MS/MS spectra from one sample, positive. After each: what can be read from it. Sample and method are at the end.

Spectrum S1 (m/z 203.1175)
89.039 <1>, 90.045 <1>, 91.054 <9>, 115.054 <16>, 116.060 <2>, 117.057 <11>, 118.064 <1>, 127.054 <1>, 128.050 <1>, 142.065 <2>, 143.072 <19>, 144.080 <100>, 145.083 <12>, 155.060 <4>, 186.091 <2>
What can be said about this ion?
Ion formula C12H15N2O+; adduct and structure open. Estimated probability 0.90. Retention 5.5 min.
Annotated peaks: 91.054 C7H7+ | 115.054 C9H7+ | 117.057 C8H7N+• | 143.072 C10H9N+• | 144.080 C10H10N+

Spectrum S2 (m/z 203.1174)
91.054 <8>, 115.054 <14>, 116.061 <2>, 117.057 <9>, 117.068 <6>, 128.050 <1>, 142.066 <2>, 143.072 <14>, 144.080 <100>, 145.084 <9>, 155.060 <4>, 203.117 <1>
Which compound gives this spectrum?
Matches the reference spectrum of N-Acetyltryptamine. Formula C12H14N2O, ion [M+H]+, structure CC(=O)NCCc1c[nH]c2ccccc12. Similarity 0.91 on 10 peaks. Retention 5.5 min.
Annotated peaks: 91.054 C7H7+ | 115.054 C9H7+ | 128.050 C9H6N+ | 142.066 C10H8N+ | 143.072 C10H9N+• | 144.080 C10H10N+ (piece *CCc1c[nH]c2ccccc12) | 155.060 C10H7N2+ | 203.117 C12H15N2O+ precursor

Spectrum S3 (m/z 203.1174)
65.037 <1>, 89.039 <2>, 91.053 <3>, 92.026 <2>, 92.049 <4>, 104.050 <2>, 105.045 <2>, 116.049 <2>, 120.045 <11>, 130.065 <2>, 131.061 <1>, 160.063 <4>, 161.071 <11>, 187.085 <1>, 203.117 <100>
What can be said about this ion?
Ion formula C12H15N2O+; adduct and structure open. Estimated probability 1.00. Retention 5.4 min.
Annotated peaks: 65.037 C5H5+ | 89.039 C7H5+ | 91.053 C7H7+ | 92.026 C6H4O+• | 92.049 C6H6N+ | 104.050 C7H6N+ | 105.045 C6H5N2+ | 116.049 C8H6N+ | 120.045 C7H6NO+ | 130.065 C9H8N+ | 131.061 C8H7N2+ | 160.063 C9H8N2O+• | 161.071 C9H9N2O+ | 203.117 C12H15N2O+ precursor

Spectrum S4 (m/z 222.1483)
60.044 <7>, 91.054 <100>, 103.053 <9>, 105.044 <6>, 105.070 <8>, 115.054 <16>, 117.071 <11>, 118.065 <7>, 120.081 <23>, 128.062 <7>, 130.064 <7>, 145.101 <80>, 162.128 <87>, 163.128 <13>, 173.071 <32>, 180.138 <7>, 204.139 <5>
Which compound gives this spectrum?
Ion formula C13H20NO2+; adduct and structure open. Likely class: Benzene and substituted derivatives. Estimated probability 1.00. Retention 5.4 min.
Annotated peaks: 60.044 C2H6NO+ | 91.054 C7H7+ | 103.053 C8H7+ | 105.070 C8H9+ | 115.054 C9H7+ | 117.071 C9H9+ | 118.065 C8H8N+ | 120.081 C8H10N+ | 145.101 C11H13+ | 162.128 C11H16N+ | 180.138 C11H18NO+ | 204.139 C13H18NO+

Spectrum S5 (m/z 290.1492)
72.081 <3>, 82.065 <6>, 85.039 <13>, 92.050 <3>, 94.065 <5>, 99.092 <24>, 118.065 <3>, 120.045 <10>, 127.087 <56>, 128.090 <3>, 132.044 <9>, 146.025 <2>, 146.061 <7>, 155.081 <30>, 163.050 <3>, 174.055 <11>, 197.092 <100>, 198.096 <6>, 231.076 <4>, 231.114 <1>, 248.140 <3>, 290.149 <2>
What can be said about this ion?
Ion C15H20N3O3+, likely [M+H]+ of C15H19N3O3; structure open. Estimated probability 0.96. Retention 5.4 min.
Annotated peaks: 82.065 C5H8N+ | 85.039 C3H5N2O+ | 94.065 C6H8N+ | 99.092 C5H11N2+ | 120.045 C7H6NO+ | 127.087 C6H11N2O+ | 132.044 C8H6NO+ | 155.081 C7H11N2O2+ | 174.055 C10H8NO2+ | 197.092 C9H13N2O3+ | 290.149 C15H20N3O3+ precursor

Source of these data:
Species: Streptomyces sp. BRA-346
MS platform: ESI-qQTOF Impact II
Study design: Streptomyces sp. BRA-346 was cultured in A1 medium with or without chemical elicitors to induce epoxyketone peptide production. Crude ethyl acetate extracts and 50% methanol C8 fractions were compared by UPLC-MS/MS and molecular networking.
Medium: A1 medium
Dose: 100 uM
Treatment: procaine
Title: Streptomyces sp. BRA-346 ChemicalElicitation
